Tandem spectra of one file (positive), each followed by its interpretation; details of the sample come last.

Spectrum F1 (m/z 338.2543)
m/z 103.039, 100% C4H7O3+; 133.086, 18% C6H13O3+; 209.103, 6% C8H17O6+
Result: Ion C16H36NO6+, likely [M+NH4]+ of C16H32O6; structure open. Confidence 0.98. Retention time: 5.7 min.

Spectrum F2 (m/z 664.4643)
m/z 133.086, 100% C6H13O3+; 277.217, 79% C18H29O2+; 233.190, 45% C16H25O+; 177.113, 25% C8H17O4+; 165.091, 25% C10H13O2+; 121.065, 17% C8H9O+; 209.118, 11% C12H17O3+; 147.081, 10% C10H11O+; 131.070, 10% C6H11O3+; 552.334, 9%; 496.272, 7%; 191.107, 7% C12H15O2+; 259.207, 7%; 175.097, 6% C8H15O4+; 321.242, 5% C20H33O3+; 495.268, 5%; 211.134, 5%; 221.139, 5% C10H21O5+
Result: Ion C34H66NO11+, likely [M+NH4]+ of C34H62O11; structure open. Confidence 0.97. Retention time: 5.8 min.
Ranked candidates for C34H62O11 [M+NH4]+: Oxtoxynol-10, CC(C)(C)CC(C)(C)c1ccc(OCCOCCOCCOCCOCCOCCOCCOCCOCCOCCO)cc1: 0.47 | CCCCCCCCc1ccc(OCCOCCOCCOCCOCCOCCOCCOCCOCCOCCO)cc1: 0.09 | CCCCCC(C)(C)c1ccc(OCCOCCOCCOCCOCCOCCOCCOCCOCCOCCO)cc1: 0.03 | something else: 0.41

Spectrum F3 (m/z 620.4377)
m/z 133.086, 100% C6H13O3+; 277.217, 87% C18H29O2+; 233.191, 52% C16H25O+; 165.091, 36% C10H13O2+; 177.113, 26% C8H17O4+; 121.065, 22% C8H9O+; 209.118, 14% C12H17O3+; 147.081, 13% C10H11O+; 259.207, 8% C18H27O+; 321.243, 6% C20H33O3+; 131.071, 6% C6H11O3+; 191.107, 5% C12H15O2+; 221.139, 5% C10H21O5+; 603.411, 4% C32H59O10+ loss of NH3; 149.096, 4% C10H13O+
Result: Ion C32H62NO10+, likely [M+NH4]+ of C32H58O10; structure open. Confidence 1.00. Retention time: 5.8 min.
Ranked candidates for C32H58O10 [M+NH4]+: Igepal CA, CC(C)(C)CC(C)(C)c1ccc(OCCOCCOCCOCCOCCOCCOCCOCCOCCO)cc1: 0.44 | CCCCCCCCc1ccc(OCCOCCOCCOCCOCCOCCOCCOCCOCCO)cc1: 0.14 | something else: 0.42

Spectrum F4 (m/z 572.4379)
m/z 133.086, 100% C6H13O3+; 177.113, 28% C8H17O4+; 117.091, 12% C6H13O2+; 141.164, 9% C10H21+; 99.117, 6% C7H15+; 229.216, 5% C14H29O2+; 131.070, 5% C6H11O3+; 185.189, 5% C12H25O+
Result: Ion C28H62NO10+, likely [M+NH4]+ of C28H58O10; structure open. Confidence 0.99. Retention time: 5.9 min.
Ranked candidates for C28H58O10 [M+NH4]+: CCCCCCCCCCOCCOCCOCCOCCOCCOCCOCCOCCOCCO: 0.50 | CC(C)CCCCCCCOCCOCCOCCOCCOCCOCCOCCOCCOCCO: 0.05 | something else: 0.45

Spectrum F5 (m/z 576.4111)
m/z 133.086, 100% C6H13O3+; 277.217, 71% C18H29O2+; 165.091, 36% C10H13O2+; 233.191, 34% C16H25O+; 177.113, 26% C8H17O4+; 121.065, 19% C8H9O+; 209.118, 16% C12H17O3+; 147.081, 11% C10H11O+; 321.244, 10%; 447.260, 10% C22H39O9+; 559.388, 8%; 131.070, 6% C6H11O3+; 191.107, 5% C12H15O2+; 221.140, 5% C10H21O5+; 149.096, 5% C10H13O+; 259.206, 4% C18H27O+; 167.107, 4% C10H15O2+
Result: The ion is C30H58NO9+. Confidence 1.00. Retention time: 5.9 min.

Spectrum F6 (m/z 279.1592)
m/z 149.024, 100% C8H5O3+; 197.021, 10%; 139.820, 6%; 206.830, 6%; 271.816, 5%; 109.101, 5% C8H13+; 266.795, 5%; 208.753, 5%; 270.209, 5%; 161.952, 5%
Result: Ion C16H23O4+, likely [M+H]+ of C16H22O4; structure open. Confidence 0.98. Retention time: 6.0 min.
Ranked candidates for C16H22O4 [M+H]+: Dibutyl phthalate, CCCCOC(=O)c1ccccc1C(=O)OCCCC: 0.33 | Diisobutyl phthalate, CC(C)COC(=O)c1ccccc1C(=O)OCC(C)C: 0.07 | Octyl hydrogen phthalate, CCCCCCCCOC(=O)c1ccccc1C(=O)O: 0.06 | something else: 0.54

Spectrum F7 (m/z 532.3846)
m/z 133.086, 100%; 277.217, 72% C18H29O2+; 165.092, 43% C10H13O2+; 233.190, 31% C16H25O+; 177.113, 30%; 403.233, 29% C20H35O8+; 121.065, 29% C8H9O+; 209.117, 20% C12H17O3+; 147.081, 11% C10H11O+; 515.362, 10%; 315.181, 9% C16H27O6+; 321.243, 8%; 259.207, 5% C18H27O+; 191.108, 5% C12H15O2+; 221.139, 4%
Result: The ion is C28H54NO8+. Confidence 1.00. Retention time: 6.0 min.

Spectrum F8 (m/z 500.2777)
m/z 359.259, 100% C23H35O3+; 131.085, 9% C10H11+; 201.163, 8% C15H21+; 133.101, 8% C10H13+; 159.116, 6% C12H15+; 119.085, 6% C9H11+; 328.261, 6%; 117.070, 5% C9H9+; 105.069, 5%; 121.101, 5% C9H13+; 261.161, 5% C13H26O3P+; 175.148, 4% C13H19+
Result: lysophosphatidylethanolamine; LPE 20:5; C25H42NO7P; [M+H]+. Retention time: 6.1 min.

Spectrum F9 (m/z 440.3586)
m/z 133.086, 100% C6H13O3+; 177.113, 30% C8H17O4+; 283.176, 19% C12H27O7+; 423.333, 11% C22H47O7+ loss of NH3; 229.217, 11% C14H29O2+; 141.164, 7% C10H21+; 185.191, 6% C12H25O+; 117.091, 5% C6H13O2+; 239.150, 5% C10H23O6+; 195.123, 4% C8H19O5+
Result: Ion C22H50NO7+, likely [M+NH4]+ of C22H46O7; structure open. Likely class: Organooxygen compounds. Confidence 1.00. Retention time: 6.2 min.
Ranked candidates for C22H46O7 [M+NH4]+: CCCCCCCCCCOCCOCCOCCOCCOCCOCCO: 0.48 | CC(C)CCCCCCCOCCOCCOCCOCCOCCOCCO: 0.05 | something else: 0.47

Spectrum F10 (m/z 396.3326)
m/z 133.086, 100% C6H13O3+; 239.150, 41% C10H23O6+; 379.307, 26% C20H43O6+ loss of NH3; 177.113, 22% C8H17O4+; 151.097, 11% C6H15O4+; 229.217, 6%; 185.190, 6% C12H25O+; 195.123, 6% C8H19O5+; 141.164, 6% C10H21+; 304.287, 5%
Result: Ion C20H46NO6+, likely [M+NH4]+ of C20H42O6; structure open. Likely class: Organooxygen compounds. Confidence 0.99. Retention time: 6.3 min.
Ranked candidates for C20H42O6 [M+NH4]+: 2-[2-[2-[2-(2-decoxyethoxy)ethoxy]ethoxy]ethoxy]ethanol, CCCCCCCCCCOCCOCCOCCOCCOCCO: 0.46 | CCCCCC(C)CCCOCCOCCOCCOCCOCCO: 0.05 | CCCCCCC(C)CCOCCOCCOCCOCCOCCO: 0.05 | CC(C)CCCCCCCOCCOCCOCCOCCOCCO: 0.04 | CCCCCCCC(C)COCCOCCOCCOCCOCCO: 0.03 | something else: 0.37

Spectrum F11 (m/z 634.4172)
m/z 103.039, 100% C4H7O3+; 277.217, 28% C18H29O2+; 233.190, 15% C16H25O+; 165.091, 10% C10H13O2+; 147.065, 9% C6H11O4+; 121.065, 7% C8H9O+; 235.118, 6% C10H19O6+; 133.086, 6% C6H13O3+; 209.118, 5% C12H17O3+; 147.081, 5% C10H11O+
Result: Ion C32H60NO11+, likely [M+NH4]+ of C32H56O11; structure open. Confidence 0.92. Retention time: 6.3 min.
Ranked candidates for C32H56O11 [M+NH4]+: CC(C)(C)CC(C)(C)c1ccc(OCCOCCOCCOCCOCCOCCOCCOCCOCC(=O)O)cc1 (in silico): 0.16 | CCCCCCCCc1ccc(OCCOCCOCCOCCOCCOCCOCCOCCOCC(=O)O)cc1: 0.07 | CCCCCCCCc1ccccc1OCCOCCOCCOCCOCCOCCOCCOCCOCC(=O)O: 0.04 | something else: 0.73

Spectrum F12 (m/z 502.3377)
m/z 103.039, 100% C4H7O3+; 165.091, 19% C10H13O2+; 277.217, 17% C18H29O2+; 121.065, 15% C8H9O+; 233.191, 12% C16H25O+; 209.118, 11% C12H17O3+; 373.186, 7% C18H29O8+; 147.066, 5% C6H11O4+; 133.086, 5% C6H13O3+; 235.118, 5% C10H19O6+
Result: The ion is C26H48NO8+. Confidence 0.99. Retention time: 6.6 min.

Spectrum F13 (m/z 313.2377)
m/z 231.159, 100% C12H23O4+ loss of C6H10; 213.149, 52% C12H21O3+; 295.227, 47% C18H31O3+ loss of H2O; 167.143, 26% C11H19O+; 149.133, 22% C11H17+; 277.217, 22% C18H29O2+ loss of 2 H2O; 253.195, 8%; 195.138, 7% C12H19O2+; 159.117, 5% C12H15+; 177.128, 5%; 259.207, 5% C18H27O+ loss of 3 H2O
Result: The ion is C18H33O4+. Confidence 1.00. Retention time: 6.9 min.
Ranked candidates for C18H32O4 [M+H]+: C=CCCCCOC(=O)CCCCCCCCCCC(=O)O (in silico): 0.07 | 1,8-dioxacycloicosane-9,20-dione, O=C1CCCCCCCCCCC(=O)OCCCCCCO1: 0.05 | something else: 0.88

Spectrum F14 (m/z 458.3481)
m/z 315.181, 100% C16H27O6+; 133.086, 96%; 165.091, 76% C10H13O2+; 121.065, 63% C8H9O+; 291.233, 45%; 209.118, 33% C12H17O3+; 247.206, 30% C17H27O+; 177.113, 15%; 147.081, 11% C10H11O+; 271.155, 10% C14H23O5+; 227.129, 9% C12H19O4+; 441.323, 9% C25H45O6+ loss of NH3; 103.039, 7% C4H7O3+
Result: Ion C25H48NO6+, likely [M+NH4]+ of C25H44O6; structure open. Likely class: Benzene and substituted derivatives. Confidence 1.00. Retention time: 7.0 min.
Ranked candidates for C25H44O6 [M+NH4]+: CCCCCCC(C)(C)c1ccc(OCCOCCOCCOCCOCCO)cc1: 0.43 | CCCCCCCCCc1ccc(OCCOCCOCCOCCOCCO)cc1: 0.11 | CCCCCC(C)(CC)c1ccc(OCCOCCOCCOCCOCCO)cc1: 0.04 | CCC(C)CCC(CC)c1ccc(OCCOCCOCCOCCOCCO)cc1: 0.04 | something else: 0.38

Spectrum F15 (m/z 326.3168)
m/z 326.317, 100% C19H40N3O+ precursor; 268.264, 34% C17H34NO+ loss of C2H6N2; 309.291, 12% C19H37N2O+ loss of NH3; 99.092, 7% C5H11N2+
Result: Best ion formula, uncertain: C19H40N3O+. Confidence 0.81. Retention time: 7.2 min.

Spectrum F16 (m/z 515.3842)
m/z 184.074, 100% C9H12O4+•; 104.107, 56% C5H14NO+; 515.385, 36% C31H51N2O4+ precursor; 497.374, 11% C31H49N2O3+ loss of H2O
Result: Best formula C31H50N2O4 as [M+H]+; not identified further. Retention time: 7.2 min.

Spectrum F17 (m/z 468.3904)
m/z 133.086, 100%; 177.113, 29%; 283.176, 19% C12H27O7+; 451.365, 7% C24H51O7+ loss of NH3; 239.150, 6% C10H23O6+; 117.091, 5% C6H13O2+; 97.101, 5% C7H13+; 169.196, 4% C12H25+; 257.248, 4% C16H33O2+
Result: Ion C24H54NO7+, likely [M+NH4]+ of C24H50O7; structure open. Confidence 1.00. Retention time: 7.5 min.
Ranked candidates for C24H50O7 [M+NH4]+: Hexaethylene glycol monododecyl ether, CCCCCCCCCCCCOCCOCCOCCOCCOCCOCCO: 0.55 | something else: 0.45

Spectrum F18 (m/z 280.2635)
m/z 280.264, 100% C18H34NO+ precursor; 263.237, 51% C18H31O+ loss of NH3; 245.227, 27% C18H29+ loss of H2O + NH3; 165.164, 5% C12H21+; 109.101, 5% C8H13+; 128.107, 4% C7H14NO+; 123.117, 4% C9H15+; 149.133, 4% C11H17+; 114.092, 4% C6H12NO+; 184.170, 4% C11H22NO+ loss of C7H12; 151.148, 3% C11H19+; 142.123, 3% C8H16NO+; 95.085, 3% C7H11+; 179.180, 3% C13H23+; 156.139, 3% C9H18NO+; 135.117, 3% C10H15+; 137.133, 3% C10H17+; 97.101, 3% C7H13+
Result: The ion is C18H34NO+. Confidence 1.00. Retention time: 8.5 min.

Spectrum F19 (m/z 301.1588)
m/z 301.159, 100% C22H21O+ precursor; 223.112, 62% C16H15O+ loss of C6H6; 105.070, 12% C8H9+; 145.065, 3% C10H9O+
Result: The ion is C22H21O+. Confidence 0.97. Retention time: 8.5 min.

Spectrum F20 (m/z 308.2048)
m/z 308.205, 100% C18H30NOS+ precursor; 182.064, 83% C9H12NOS+; 129.073, 10% C7H13S+; 171.120, 7% C10H19S+
Result: Best ion formula, uncertain: C18H30NOS+. Confidence 0.68. Retention time: 8.7 min.

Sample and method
Organism: Homo sapiens
Instrument: LTQ Orbitrap Velos
Preparation in this study: Bligh-Dyer chloroform/methanol/water extraction with internal standards; reverse-phase CSH C18 LC-MS/MS on Velos Orbitrap, positive mode, 34 min gradient.
Treatment: SARS-CoV-2 infection (USA-WA1/2020)
Strain: HEK293T-ACE2
Material: cells
Project: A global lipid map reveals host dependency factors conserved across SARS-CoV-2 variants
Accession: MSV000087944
